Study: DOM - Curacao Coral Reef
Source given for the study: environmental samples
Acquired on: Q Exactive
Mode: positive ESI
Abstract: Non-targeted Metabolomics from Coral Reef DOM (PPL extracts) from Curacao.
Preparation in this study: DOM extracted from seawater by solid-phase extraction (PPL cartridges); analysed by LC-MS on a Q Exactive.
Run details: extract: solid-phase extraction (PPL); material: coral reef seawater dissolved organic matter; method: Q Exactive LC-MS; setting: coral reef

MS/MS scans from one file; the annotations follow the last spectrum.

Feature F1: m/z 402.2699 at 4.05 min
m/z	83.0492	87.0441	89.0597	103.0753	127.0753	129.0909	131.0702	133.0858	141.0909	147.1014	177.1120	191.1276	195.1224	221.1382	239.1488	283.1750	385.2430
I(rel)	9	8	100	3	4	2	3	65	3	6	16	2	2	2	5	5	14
label	C5H7O+	C4H7O2+	C4H9O2+	-	-	-	-	C6H13O3+	-	C7H15O3+	C8H17O4+	-	-	-	C10H23O6+	C12H27O7+	C17H37O9+ loss of NH3
Feature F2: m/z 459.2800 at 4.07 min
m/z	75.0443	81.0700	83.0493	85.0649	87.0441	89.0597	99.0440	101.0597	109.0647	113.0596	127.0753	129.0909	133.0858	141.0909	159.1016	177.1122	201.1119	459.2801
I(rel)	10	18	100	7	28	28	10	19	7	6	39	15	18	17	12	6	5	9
label	C3H7O2+	C6H9+	C5H7O+	C5H9O+	C4H7O2+	C4H9O2+	C5H7O2+	C5H9O2+	C7H9O+	C6H9O2+	C7H11O2+	C7H13O2+	C6H13O3+	C8H13O2+	C8H15O3+	C8H17O4+	C10H17O4+	C20H43O11+ precursor
Feature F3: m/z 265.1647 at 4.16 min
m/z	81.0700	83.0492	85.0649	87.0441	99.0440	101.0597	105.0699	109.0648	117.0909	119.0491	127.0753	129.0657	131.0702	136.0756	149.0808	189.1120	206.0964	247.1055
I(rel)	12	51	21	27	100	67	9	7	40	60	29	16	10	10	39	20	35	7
label	C6H9+	C5H7O+	C5H9O+	C4H7O2+	C5H7O2+	C5H9O2+	C8H9+	C7H9O+	C6H13O2+	C8H7O+	C7H11O2+	-	C6H11O3+	-	C6H13O4+	C9H17O4+ loss of C3H8O2	-	-
Feature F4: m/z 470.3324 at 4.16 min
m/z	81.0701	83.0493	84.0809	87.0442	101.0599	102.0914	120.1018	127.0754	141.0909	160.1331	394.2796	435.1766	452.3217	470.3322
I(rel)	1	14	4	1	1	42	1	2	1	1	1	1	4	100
label	-	C5H7O+	C5H10N+	-	-	C5H12NO+	-	-	-	-	-	-	C22H46NO8+ loss of H2O	C22H48NO9+ precursor
Feature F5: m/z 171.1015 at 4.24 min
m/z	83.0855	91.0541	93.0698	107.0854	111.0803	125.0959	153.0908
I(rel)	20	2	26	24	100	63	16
label	C6H11+ loss of C3H4O3	-	C7H9+ loss of C2H6O3	C8H11+ loss of CH2O2 + H2O	C7H11O+ loss of C2H4O2	C8H13O+ loss of CH2O2	C9H13O2+ loss of H2O
Feature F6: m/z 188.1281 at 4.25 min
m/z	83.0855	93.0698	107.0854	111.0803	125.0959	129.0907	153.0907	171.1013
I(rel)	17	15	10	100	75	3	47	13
label	C6H11+	C7H9+ loss of C2H9NO3	C8H11+ loss of CH7NO3	C7H11O+ loss of C2H7NO2	C8H13O+ loss of CH5NO2	-	C9H13O2+ loss of H2O + NH3	C9H15O3+ loss of NH3
Feature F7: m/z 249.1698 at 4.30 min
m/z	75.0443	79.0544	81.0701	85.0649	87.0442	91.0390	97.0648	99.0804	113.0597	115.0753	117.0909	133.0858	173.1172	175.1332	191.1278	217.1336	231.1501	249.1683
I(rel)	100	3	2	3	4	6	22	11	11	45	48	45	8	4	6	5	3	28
label	C3H7O2+	-	-	-	-	C3H7O3+	C6H9O+	C6H11O+	C6H9O2+	C6H11O2+	C6H13O2+	C6H13O3+	C9H17O3+ loss of C3H8O2	C9H19O3+ loss of C3H6O2	C9H19O4+ loss of C3H6O	-	-	C12H25O5+ precursor
Feature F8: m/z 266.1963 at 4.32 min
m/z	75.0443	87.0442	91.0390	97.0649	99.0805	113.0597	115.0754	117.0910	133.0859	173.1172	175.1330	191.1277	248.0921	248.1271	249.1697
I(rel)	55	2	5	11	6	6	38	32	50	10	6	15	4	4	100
label	C3H7O2+	-	C3H7O3+	C6H9O+	C6H11O+	C6H9O2+	C6H11O2+	C6H13O2+	C6H13O3+	C9H17O3+ loss of C3H11NO2	C9H19O3+ loss of C3H9NO2	C9H19O4+ loss of C3H9NO	-	-	C12H25O5+ loss of NH3
Feature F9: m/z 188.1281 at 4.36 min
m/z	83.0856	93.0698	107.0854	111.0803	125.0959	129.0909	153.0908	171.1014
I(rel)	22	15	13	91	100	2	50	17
label	C6H11+	C7H9+ loss of C2H9NO3	C8H11+ loss of CH7NO3	C7H11O+ loss of C2H7NO2	C8H13O+ loss of CH5NO2	-	C9H13O2+ loss of H2O + NH3	C9H15O3+ loss of NH3
Feature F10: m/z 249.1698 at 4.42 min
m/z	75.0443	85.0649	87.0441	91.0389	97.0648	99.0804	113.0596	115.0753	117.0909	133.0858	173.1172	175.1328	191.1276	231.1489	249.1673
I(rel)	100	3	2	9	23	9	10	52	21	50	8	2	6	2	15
label	C3H7O2+	-	-	C3H7O3+	C6H9O+	C6H11O+	C6H9O2+	C6H11O2+	C6H13O2+	C6H13O3+	C9H17O3+ loss of C3H8O2	-	C9H19O4+ loss of C3H6O	-	C12H25O5+ precursor
Feature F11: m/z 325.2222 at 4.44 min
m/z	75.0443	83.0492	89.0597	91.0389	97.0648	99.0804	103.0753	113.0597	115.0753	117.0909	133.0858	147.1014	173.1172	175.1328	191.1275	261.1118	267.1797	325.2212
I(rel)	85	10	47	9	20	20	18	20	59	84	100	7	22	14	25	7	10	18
label	C3H7O2+	C5H7O+	C4H9O2+	C3H7O3+	C6H9O+	C6H11O+	C5H11O2+	C6H9O2+	C6H11O2+	C6H13O2+	C6H13O3+	C7H15O3+	C9H17O3+	C9H19O3+	C9H19O4+	-	C12H27O6+ loss of C3H6O	C15H33O7+ precursor
Feature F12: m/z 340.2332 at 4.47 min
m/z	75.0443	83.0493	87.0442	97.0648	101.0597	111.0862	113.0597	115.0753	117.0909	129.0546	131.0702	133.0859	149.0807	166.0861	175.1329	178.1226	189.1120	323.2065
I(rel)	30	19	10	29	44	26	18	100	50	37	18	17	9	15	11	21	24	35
label	C3H7O2+	C5H7O+	C4H7O2+	C6H9O+	C5H9O2+	-	C6H9O2+	C6H11O2+	C6H13O2+	C6H9O3+	C6H11O3+	C6H13O3+	C6H13O4+	C9H12NO2+	C9H19O3+	C11H16NO+	-	C15H31O7+ loss of NH3
Feature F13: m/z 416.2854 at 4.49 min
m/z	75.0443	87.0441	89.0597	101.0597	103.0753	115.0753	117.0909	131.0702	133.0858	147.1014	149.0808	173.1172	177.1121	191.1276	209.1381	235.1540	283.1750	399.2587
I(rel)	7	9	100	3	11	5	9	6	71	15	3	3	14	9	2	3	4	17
label	C3H7O2+	C4H7O2+	C4H9O2+	-	C5H11O2+	C6H11O2+	C6H13O2+	C6H11O3+	C6H13O3+	C7H15O3+	-	-	C8H17O4+	C9H19O4+	-	-	-	C18H39O9+ loss of NH3
Feature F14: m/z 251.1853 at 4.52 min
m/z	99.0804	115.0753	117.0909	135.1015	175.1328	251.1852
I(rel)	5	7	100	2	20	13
label	C6H11O+	C6H11O2+	C6H13O2+	-	C9H19O3+ loss of C3H8O2	C12H27O5+ precursor
Feature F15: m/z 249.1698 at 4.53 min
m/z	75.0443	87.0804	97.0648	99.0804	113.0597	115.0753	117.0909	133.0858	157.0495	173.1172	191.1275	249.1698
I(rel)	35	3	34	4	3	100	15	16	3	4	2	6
label	C3H7O2+	-	C6H9O+	-	-	C6H11O2+	C6H13O2+	C6H13O3+	-	C9H17O3+ loss of C3H8O2	-	C12H25O5+ precursor
Feature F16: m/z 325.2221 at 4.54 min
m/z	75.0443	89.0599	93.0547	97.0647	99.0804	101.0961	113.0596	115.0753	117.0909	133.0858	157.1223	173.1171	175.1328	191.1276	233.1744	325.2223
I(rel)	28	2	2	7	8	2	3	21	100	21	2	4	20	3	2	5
label	C3H7O2+	-	-	C6H9O+	C6H11O+	-	-	C6H11O2+	C6H13O2+	C6H13O3+	-	-	C9H19O3+	-	-	C15H33O7+ precursor
Feature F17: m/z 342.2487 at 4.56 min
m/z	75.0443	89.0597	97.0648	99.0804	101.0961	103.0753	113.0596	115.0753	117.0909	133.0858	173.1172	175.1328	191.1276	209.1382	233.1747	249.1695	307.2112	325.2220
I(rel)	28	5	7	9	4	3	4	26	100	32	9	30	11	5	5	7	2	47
label	C3H7O2+	C4H9O2+	C6H9O+	C6H11O+	-	-	C6H9O2+	C6H11O2+	C6H13O2+	C6H13O3+	C9H17O3+	C9H19O3+	-	C9H21O5+	C12H25O4+	C12H25O5+ loss of C3H11NO2	-	C15H33O7+ loss of NH3
Feature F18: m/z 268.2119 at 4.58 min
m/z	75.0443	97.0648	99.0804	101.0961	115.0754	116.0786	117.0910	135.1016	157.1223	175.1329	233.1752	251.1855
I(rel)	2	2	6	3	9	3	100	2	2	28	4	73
label	-	-	C6H11O+	-	C6H11O2+	-	C6H13O2+	-	-	C9H19O3+ loss of C3H11NO2	-	C12H27O5+ loss of NH3
Feature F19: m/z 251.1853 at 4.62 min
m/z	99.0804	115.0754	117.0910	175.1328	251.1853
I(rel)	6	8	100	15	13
label	C6H11O+	C6H11O2+	C6H13O2+	C9H19O3+ loss of C3H8O2	C12H27O5+ precursor
Feature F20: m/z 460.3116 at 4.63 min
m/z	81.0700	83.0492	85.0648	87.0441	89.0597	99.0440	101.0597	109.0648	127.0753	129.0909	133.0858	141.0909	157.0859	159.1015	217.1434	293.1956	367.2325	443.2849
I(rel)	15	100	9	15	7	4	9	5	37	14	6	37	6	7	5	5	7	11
label	C6H9+	C5H7O+	C5H9O+	C4H7O2+	C4H9O2+	C5H7O2+	C5H9O2+	C7H9O+	C7H11O2+	C7H13O2+	C6H13O3+	C8H13O2+	C8H13O3+	C8H15O3+	C11H21O4+	-	C17H35O8+ loss of C3H11NO2	C20H43O10+ loss of NH3

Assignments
F1 (402.2699): Likely formula C17H36O9 ([M+NH4]+, ion C17H40NO9+). Class: Organooxygen compounds. (p = 0.97)
F2 (459.2800): Likely formula C20H42O11 ([M+H]+, ion C20H43O11+). Class: Glycerolipids. (p = 0.82)
F3 (265.1647): Ion formula C12H25O6+; adduct and structure open.
F4 (470.3324): Formula only (level 4): ion C22H48NO9+; adduct uncertain.
F5 (171.1015): Likely formula C9H14O3 ([M+H]+, ion C9H15O3+). Class: Lactones. (p = 0.90)
F6 (188.1281): Ion formula C9H18NO3+; adduct and structure open. Class: Lactones.
F7 (249.1698): Ion formula C12H25O5+; adduct and structure open.
F8 (266.1963): Likely formula C12H24O5 ([M+NH4]+, ion C12H28NO5+). (p = 0.96)
F9 (188.1281): Ion formula C9H18NO3+; adduct and structure open. Class: Lactones. (p = 1.00)
F10 (249.1698): Ion formula C12H25O5+; adduct and structure open. (p = 1.00)
F11 (325.2222): Likely formula C15H32O7 ([M+H]+, ion C15H33O7+). Class: Glycerolipids. (p = 0.97).
Structure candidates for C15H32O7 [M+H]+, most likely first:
- CC(CO)OCC(C)OCC(C)OCC(C)OCC(O)CO (in silico): 6%
- CC(O)COC(C)COC(C)COC(C)COCC(O)CO (in silico): 6%
- not listed: 88%
F12 (340.2332): Ion formula C15H34NO7+; adduct and structure open.
F13 (416.2854): Likely formula C18H38O9 ([M+NH4]+, ion C18H42NO9+). Class: Organooxygen compounds. (p = 0.96).
Structure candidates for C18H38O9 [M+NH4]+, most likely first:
- CC(O)COC(C)COCCOCCOCCOCCOCCOCCO (in silico): 13%
- COCCOCCOCCOCCOCCOCCOCCOCCCO: 5%
- COCCOCCOCCOCCOCCOCCOCCOCCOC: 5%
- CC(CO)OCC(C)OCCOCCOCCOCCOCCOCCO (in silico): 3%
- not listed: 74%
F14 (251.1853): Ion formula C12H27O5+; adduct and structure open. Class: Organooxygen compounds.
F15 (249.1698): Ion formula C12H25O5+; adduct and structure open.
F16 (325.2221): Likely formula C15H32O7 ([M+H]+, ion C15H33O7+). Class: Glycerolipids. (p = 0.99).
Structure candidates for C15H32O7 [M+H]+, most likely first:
- CC(CO)OCC(C)OCC(C)OCC(C)OCC(O)CO (in silico): 6%
- CC(O)COC(C)COC(C)COC(C)COCC(O)CO (in silico): 6%
- not listed: 88%
F17 (342.2487): Likely formula C15H32O7 ([M+NH4]+, ion C15H36NO7+). Class: Glycerolipids.
F18 (268.2119): Likely formula C12H26O5 ([M+NH4]+, ion C12H30NO5+). Class: Organooxygen compounds. (p = 0.99).
Structure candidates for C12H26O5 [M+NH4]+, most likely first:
- 3-[3-[3-(3-hydroxypropoxy)propoxy]propoxy]propan-1-ol, OCCCOCCCOCCCOCCCO: 22%
- CC(O)COCC(C)OC(C)COCC(C)O: 10%
- CC(O)COC(C)COCC(C)OCC(C)O: 3%
- not listed: 65%
F19 (251.1853): Ion formula C12H27O5+; adduct and structure open. Class: Organooxygen compounds.
F20 (460.3116): Likely formula C20H42O10 ([M+NH4]+, ion C20H46NO10+). (p = 0.91).
Structure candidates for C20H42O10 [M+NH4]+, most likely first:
- CC(O)COCC(COCCOCCOCCO)(COCC(C)O)COCC(C)O (in silico): 10%
- 1,2,3,4,5-pentakis(2-methoxyethoxy)pentane, COCCOCC(OCCOC)C(OCCOC)C(COCCOC)OCCOC: 4%
- not listed: 86%
